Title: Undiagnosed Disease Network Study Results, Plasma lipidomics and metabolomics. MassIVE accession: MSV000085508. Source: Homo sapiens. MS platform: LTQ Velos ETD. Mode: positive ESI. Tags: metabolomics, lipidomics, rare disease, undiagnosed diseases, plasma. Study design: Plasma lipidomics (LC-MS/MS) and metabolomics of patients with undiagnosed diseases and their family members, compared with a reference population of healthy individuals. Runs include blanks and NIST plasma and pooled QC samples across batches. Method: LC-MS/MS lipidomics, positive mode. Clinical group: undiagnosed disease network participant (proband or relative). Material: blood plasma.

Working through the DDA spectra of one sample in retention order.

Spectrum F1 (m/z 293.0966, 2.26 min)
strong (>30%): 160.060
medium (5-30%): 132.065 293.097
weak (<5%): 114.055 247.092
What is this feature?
C10H16N2O8, seen as [M+H]+; assigned to EDTA, O=C(O)CN(CCN(CC(=O)O)CC(=O)O)CC(=O)O. Class: Carboxylic acids and derivatives.
Peak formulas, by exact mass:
132.065 = C5H10NO3+
160.060 = C6H10NO4+ (piece *CCN(CC(=O)O)CC(=O)O)
247.092 = C9H15N2O6+ (loss of CH2O2)
293.097 = C10H17N2O8+ (precursor)
Chance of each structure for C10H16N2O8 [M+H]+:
0.94 EDTA, O=C(O)CN(CCN(CC(=O)O)CC(=O)O)CC(=O)O
0.06 other

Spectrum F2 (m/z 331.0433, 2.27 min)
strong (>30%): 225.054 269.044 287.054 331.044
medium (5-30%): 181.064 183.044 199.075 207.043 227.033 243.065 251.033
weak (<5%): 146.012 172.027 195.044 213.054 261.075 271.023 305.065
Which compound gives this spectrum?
The ion is best explained as C16H11O8+.
Peak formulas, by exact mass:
181.064 = C13H9O+
183.044 = C12H7O2+
199.075 = C13H11O2+
225.054 = C14H9O3+
227.033 = C13H7O4+
243.065 = C14H11O4+ (loss of C2O4)
269.044 = C15H9O5+ (loss of CH2O3)
287.054 = C15H11O6+ (loss of CO2)
331.044 = C16H11O8+ (precursor)

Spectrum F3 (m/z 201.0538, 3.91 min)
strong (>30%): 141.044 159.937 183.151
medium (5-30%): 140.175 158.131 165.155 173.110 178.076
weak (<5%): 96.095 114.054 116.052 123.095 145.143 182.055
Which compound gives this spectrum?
Not annotated.

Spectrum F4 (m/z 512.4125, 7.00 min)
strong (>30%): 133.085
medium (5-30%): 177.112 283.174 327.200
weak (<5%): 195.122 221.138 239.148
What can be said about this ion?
C26H58NO8+; most likely C26H54O8 as [M+NH4]+. No structure assigned. Class: Organooxygen compounds.
Peak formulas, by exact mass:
133.085 = C6H13O3+
177.112 = C8H17O4+
239.148 = C10H23O6+
283.174 = C12H27O7+
327.200 = C14H31O8+
Chance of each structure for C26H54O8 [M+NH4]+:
0.38 Dodecylheptaglycol, CCCCCCCCCCCCOCCOCCOCCOCCOCCOCCOCCO
0.04 CCCCCCCCCCC(C)OCCOCCOCCOCCOCCOCCOCCO (in silico)
0.04 CCCCCCCC(CCCC)OCCOCCOCCOCCOCCOCCOCCO
0.54 other

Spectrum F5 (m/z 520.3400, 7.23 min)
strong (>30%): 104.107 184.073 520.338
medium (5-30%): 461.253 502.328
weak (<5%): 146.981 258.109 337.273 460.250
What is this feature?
Level 4: C33H46NO4+.
Peak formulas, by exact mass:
104.107 = C5H14NO+
184.073 = C9H12O4+•
502.328 = C33H44NO3+ (loss of H2O)
520.338 = C33H46NO4+ (precursor)

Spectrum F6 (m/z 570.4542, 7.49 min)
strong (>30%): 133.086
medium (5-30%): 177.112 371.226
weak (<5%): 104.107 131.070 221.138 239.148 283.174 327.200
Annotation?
C29H64NO9+; most likely C29H60O9 as [M+NH4]+. No structure assigned. Class: Organooxygen compounds.
Peak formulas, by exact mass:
133.086 = C6H13O3+
177.112 = C8H17O4+
371.226 = C16H35O9+
Chance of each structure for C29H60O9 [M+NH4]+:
0.27 CCCCCCCCCCCC(C)OCCOCCOCCOCCOCCOCCOCCOCCO
0.18 CCCCCCCCCCCCCOCCOCCOCCOCCOCCOCCOCCOCCO
0.55 other

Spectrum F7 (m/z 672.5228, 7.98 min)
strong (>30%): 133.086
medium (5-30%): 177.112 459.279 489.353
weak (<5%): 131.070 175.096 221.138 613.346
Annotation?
C34H74NO11+; most likely C34H70O11 as [M+NH4]+. No structure assigned. Class: Organooxygen compounds.
Peak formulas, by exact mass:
131.070 = C6H11O3+
133.086 = C6H13O3+
177.112 = C8H17O4+
459.279 = C20H43O11+
Chance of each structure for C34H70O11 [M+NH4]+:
0.49 CCCCCCCCCCCCCCOCCOCCOCCOCCOCCOCCOCCOCCOCCOCCO
0.51 other

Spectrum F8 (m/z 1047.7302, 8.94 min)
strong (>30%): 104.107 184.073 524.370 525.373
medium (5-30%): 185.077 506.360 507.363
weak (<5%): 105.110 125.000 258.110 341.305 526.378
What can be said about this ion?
The ion is C52H109N2O14P2+. Class: Glycerophospholipids.
Peak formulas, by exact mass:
104.107 = C5H14NO+
184.073 = C5H15NO4P+

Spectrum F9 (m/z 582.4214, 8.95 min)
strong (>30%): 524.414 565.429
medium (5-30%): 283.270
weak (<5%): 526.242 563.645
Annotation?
Unknown.

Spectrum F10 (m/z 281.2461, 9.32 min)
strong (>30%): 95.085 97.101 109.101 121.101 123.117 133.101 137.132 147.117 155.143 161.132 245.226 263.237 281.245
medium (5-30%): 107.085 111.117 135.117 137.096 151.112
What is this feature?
The ion is C18H33O2+. Class: Fatty Acyls.
Peak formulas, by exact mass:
95.085 = C7H11+
97.101 = C7H13+
107.085 = C8H11+
109.101 = C8H13+
111.117 = C8H15+
121.101 = C9H13+
123.117 = C9H15+
133.101 = C10H13+
135.117 = C10H15+
137.096 = C9H13O+
137.132 = C10H17+
147.117 = C11H15+
151.112 = C10H15O+
155.143 = C10H19O+
245.226 = C18H29+ (loss of 2 H2O)
263.237 = C18H31O+ (loss of H2O)
281.245 = C18H33O2+ (precursor)

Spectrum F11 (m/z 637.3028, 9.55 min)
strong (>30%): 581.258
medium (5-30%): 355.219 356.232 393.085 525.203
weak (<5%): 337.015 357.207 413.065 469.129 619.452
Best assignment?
Unknown.

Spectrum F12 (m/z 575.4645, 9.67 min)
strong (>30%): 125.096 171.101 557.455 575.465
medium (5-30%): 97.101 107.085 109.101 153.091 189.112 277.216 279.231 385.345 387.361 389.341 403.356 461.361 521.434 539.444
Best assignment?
The ion is C36H63O5+.
Peak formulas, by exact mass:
97.101 = C7H13+
107.085 = C8H11+
109.101 = C8H13+
125.096 = C8H13O+
153.091 = C9H13O2+
171.101 = C9H15O3+
189.112 = C9H17O4+
277.216 = C18H29O2+
279.231 = C18H31O2+
385.345 = C27H45O+
387.361 = C27H47O+
389.341 = C26H45O2+
403.356 = C27H47O2+
461.361 = C29H49O4+
521.434 = C36H57O2+ (loss of 3 H2O)
539.444 = C36H59O3+ (loss of 2 H2O)
557.455 = C36H61O4+ (loss of H2O)
575.465 = C36H63O5+ (precursor)

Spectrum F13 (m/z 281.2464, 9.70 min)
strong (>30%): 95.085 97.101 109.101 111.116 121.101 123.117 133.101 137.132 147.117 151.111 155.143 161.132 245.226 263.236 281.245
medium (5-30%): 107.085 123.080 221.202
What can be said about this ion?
The ion is C18H33O2+.
Peak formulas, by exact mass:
95.085 = C7H11+
97.101 = C7H13+
107.085 = C8H11+
109.101 = C8H13+
111.116 = C8H15+
121.101 = C9H13+
123.080 = C8H11O+
123.117 = C9H15+
133.101 = C10H13+
137.132 = C10H17+
147.117 = C11H15+
151.111 = C10H15O+
155.143 = C10H19O+
245.226 = C18H29+ (loss of 2 H2O)
263.236 = C18H31O+ (loss of H2O)
281.245 = C18H33O2+ (precursor)

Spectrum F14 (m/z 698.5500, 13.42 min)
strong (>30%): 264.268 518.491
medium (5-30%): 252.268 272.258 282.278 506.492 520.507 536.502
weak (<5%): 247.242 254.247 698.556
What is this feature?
Head-group and chain ions give hexosylceramide: HexCer 18:1;O2/16:1, C40H75NO8, [M+H]+.
Peak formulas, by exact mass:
252.268 = C17H34N+
264.268 = C18H34N+
272.258 = C16H34NO2+
282.278 = C18H36NO+
506.492 = C33H64NO2+
518.491 = C34H64NO2+
520.507 = C34H66NO2+
536.502 = C34H66NO3+
698.556 = C40H76NO8+ (precursor)

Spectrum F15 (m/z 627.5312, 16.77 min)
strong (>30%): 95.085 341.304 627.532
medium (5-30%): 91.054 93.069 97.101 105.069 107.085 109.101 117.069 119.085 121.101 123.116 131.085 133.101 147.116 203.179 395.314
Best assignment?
The ion is C41H71O4+. Class: Glycerolipids.
Peak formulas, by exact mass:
91.054 = C7H7+
93.069 = C7H9+
95.085 = C7H11+
97.101 = C7H13+
105.069 = C8H9+
107.085 = C8H11+
109.101 = C8H13+
117.069 = C9H9+
119.085 = C9H11+
121.101 = C9H13+
123.116 = C9H15+
131.085 = C10H11+
133.101 = C10H13+
147.116 = C11H15+
203.179 = C15H23+
341.304 = C21H41O3+
395.314 = C24H43O4+
627.532 = C41H71O4+ (precursor)

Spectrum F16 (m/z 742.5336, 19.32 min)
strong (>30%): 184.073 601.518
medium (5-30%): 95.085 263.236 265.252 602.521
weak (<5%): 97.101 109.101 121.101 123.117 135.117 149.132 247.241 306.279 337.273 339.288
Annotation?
The ion is C41H77NO8P+. Class: Glycerophospholipids.
Peak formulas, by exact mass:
95.085 = C7H11+
109.101 = C8H13+
121.101 = C9H13+
135.117 = C10H15+
184.073 = C5H15NO4P+
263.236 = C18H31O+
265.252 = C18H33O+
601.518 = C39H69O4+

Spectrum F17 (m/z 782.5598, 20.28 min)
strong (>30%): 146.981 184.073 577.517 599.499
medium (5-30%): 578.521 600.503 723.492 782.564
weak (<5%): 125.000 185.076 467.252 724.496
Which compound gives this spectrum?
The ion is C42H82NNaO8P+. Class: Glycerophospholipids.
Peak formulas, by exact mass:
146.981 = C2H5NaO4P+
467.252 = C23H41NaO6P+
577.517 = C37H69O4+
599.499 = C37H68NaO4+
723.492 = C39H73NaO8P+ (loss of C3H9N)
782.564 = C42H82NNaO8P+ (precursor)

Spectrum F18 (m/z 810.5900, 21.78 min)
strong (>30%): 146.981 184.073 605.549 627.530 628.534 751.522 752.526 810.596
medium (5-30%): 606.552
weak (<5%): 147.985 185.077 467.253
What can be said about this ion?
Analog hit: PC 34:1 | [M+Na]+ | delta +28.0313 | +C2H4. 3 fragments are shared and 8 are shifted. That gives C44H86NO8P ([M+Na]+). Most simply C2H4 more (chain two carbons longer, or two methyls), position undetermined. The link is tentative.
Peak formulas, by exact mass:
146.981 = C2H5NaO4P+
751.522 = C41H77NaO8P+ (loss of C3H9N)
810.596 = C44H86NNaO8P+ (precursor)

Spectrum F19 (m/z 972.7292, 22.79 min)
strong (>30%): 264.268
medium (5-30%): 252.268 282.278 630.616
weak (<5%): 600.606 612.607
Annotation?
C54H102NO13+; most likely C54H101NO13 as [M+H]+. No structure assigned. Class: Sphingolipids.
Peak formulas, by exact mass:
252.268 = C17H34N+
264.268 = C18H34N+
282.278 = C18H36NO+
612.607 = C42H78NO+
630.616 = C42H80NO2+

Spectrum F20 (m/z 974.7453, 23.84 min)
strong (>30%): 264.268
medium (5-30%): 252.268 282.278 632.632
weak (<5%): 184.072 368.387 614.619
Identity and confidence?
C54H104NO13+; most likely C54H103NO13 as [M+H]+. No structure assigned. Class: Sphingolipids.
Peak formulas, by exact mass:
252.268 = C17H34N+
264.268 = C18H34N+
282.278 = C18H36NO+
632.632 = C42H82NO2+

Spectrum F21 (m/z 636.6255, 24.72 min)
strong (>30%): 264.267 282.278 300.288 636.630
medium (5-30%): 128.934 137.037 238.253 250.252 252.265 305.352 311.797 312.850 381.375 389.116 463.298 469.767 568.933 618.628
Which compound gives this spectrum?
Lipid: Cer 18:1;O2/23:0 (C41H81NO3, [M+H]+).
Peak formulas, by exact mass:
250.252 = C17H32N+
264.267 = C18H34N+
282.278 = C18H36NO+
300.288 = C18H38NO2+
636.630 = C41H82NO3+ (precursor)

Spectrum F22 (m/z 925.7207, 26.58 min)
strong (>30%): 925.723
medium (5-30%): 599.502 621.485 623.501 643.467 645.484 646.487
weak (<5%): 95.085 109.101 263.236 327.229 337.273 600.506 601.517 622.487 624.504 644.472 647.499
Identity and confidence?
C59H98NaO6+; most likely C59H98O6 as [M+Na]+. No structure assigned. Class: Glycerolipids.
Peak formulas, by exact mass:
95.085 = C7H11+
109.101 = C8H13+
263.236 = C18H31O+
327.229 = C20H32NaO2+
337.273 = C21H37O3+
599.502 = C39H67O4+
601.517 = C39H69O4+
643.467 = C41H64NaO4+
647.499 = C41H68NaO4+
925.723 = C59H98NaO6+ (precursor)

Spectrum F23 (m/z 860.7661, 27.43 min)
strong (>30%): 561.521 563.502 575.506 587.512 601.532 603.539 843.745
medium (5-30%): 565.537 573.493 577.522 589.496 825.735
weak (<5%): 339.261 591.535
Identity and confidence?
The ion is C54H102NO6+. Class: Glycerolipids.
Peak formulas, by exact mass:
561.521 = C37H69O3+
563.502 = C36H67O4+

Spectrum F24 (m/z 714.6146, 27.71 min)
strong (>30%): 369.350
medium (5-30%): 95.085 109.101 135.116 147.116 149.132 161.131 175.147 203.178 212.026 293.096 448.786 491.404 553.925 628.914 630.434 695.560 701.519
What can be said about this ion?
Lipid: CE 22:6 (C49H76O2, [M+NH4]+). Double-bond position and branching are not determined.
Peak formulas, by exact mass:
95.085 = C7H11+
109.101 = C8H13+
135.116 = C10H15+
147.116 = C11H15+
149.132 = C11H17+
161.131 = C12H17+
175.147 = C13H19+
203.178 = C15H23+
369.350 = C27H45+

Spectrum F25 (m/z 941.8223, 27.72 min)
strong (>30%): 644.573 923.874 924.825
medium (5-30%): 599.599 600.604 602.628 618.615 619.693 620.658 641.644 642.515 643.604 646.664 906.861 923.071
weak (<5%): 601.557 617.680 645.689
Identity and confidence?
The ion is C59H109N2O6+. Another ion of the same compound would help confirm this.
Peak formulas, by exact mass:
599.599 = C41H77NO+•
618.615 = C41H80NO2+
641.644 = C41H85O4+
644.573 = C42H76O4+•
924.825 = C59H108N2O5+•

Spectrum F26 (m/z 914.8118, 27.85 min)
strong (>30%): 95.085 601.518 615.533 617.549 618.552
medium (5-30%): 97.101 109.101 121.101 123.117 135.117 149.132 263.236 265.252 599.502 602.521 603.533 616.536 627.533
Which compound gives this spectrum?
Level 3: TG 55:4 | C58H104O6 | [M+NH4]+. Sum composition; the individual chains are not resolved.
Peak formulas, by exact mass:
95.085 = C7H11+
97.101 = C7H13+
109.101 = C8H13+
121.101 = C9H13+
123.117 = C9H15+
135.117 = C10H15+
149.132 = C11H17+
263.236 = C18H31O+
265.252 = C18H33O+
599.502 = C39H67O4+
601.518 = C39H69O4+
603.533 = C39H71O4+
615.533 = C40H71O4+
617.549 = C40H73O4+
627.533 = C41H71O4+

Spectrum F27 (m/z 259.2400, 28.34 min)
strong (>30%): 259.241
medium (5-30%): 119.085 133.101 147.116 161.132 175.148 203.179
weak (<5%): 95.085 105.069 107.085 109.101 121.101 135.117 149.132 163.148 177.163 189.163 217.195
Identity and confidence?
The ion is C19H31+.
Peak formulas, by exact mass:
95.085 = C7H11+
105.069 = C8H9+
107.085 = C8H11+
109.101 = C8H13+
119.085 = C9H11+
121.101 = C9H13+
133.101 = C10H13+
135.117 = C10H15+
147.116 = C11H15+
149.132 = C11H17+
161.132 = C12H17+ (loss of C7H14)
163.148 = C12H19+ (loss of C7H12)
175.148 = C13H19+ (loss of C6H12)
177.163 = C13H21+ (loss of C6H10)
189.163 = C14H21+ (loss of C5H10)
203.179 = C15H23+ (loss of C4H8)
217.195 = C16H25+ (loss of C3H6)
259.241 = C19H31+ (precursor)

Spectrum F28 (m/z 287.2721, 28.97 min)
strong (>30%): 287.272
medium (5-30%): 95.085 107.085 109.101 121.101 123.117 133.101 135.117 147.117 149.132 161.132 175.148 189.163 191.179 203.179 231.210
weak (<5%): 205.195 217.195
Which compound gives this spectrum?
The ion is C21H35+.
Peak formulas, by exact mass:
95.085 = C7H11+
107.085 = C8H11+
109.101 = C8H13+
121.101 = C9H13+
123.117 = C9H15+
133.101 = C10H13+
135.117 = C10H15+
147.117 = C11H15+
149.132 = C11H17+
161.132 = C12H17+
175.148 = C13H19+
189.163 = C14H21+ (loss of C7H14)
191.179 = C14H23+ (loss of C7H12)
203.179 = C15H23+ (loss of C6H12)
205.195 = C15H25+ (loss of C6H10)
217.195 = C16H25+ (loss of C5H10)
231.210 = C17H27+ (loss of C4H8)
287.272 = C21H35+ (precursor)
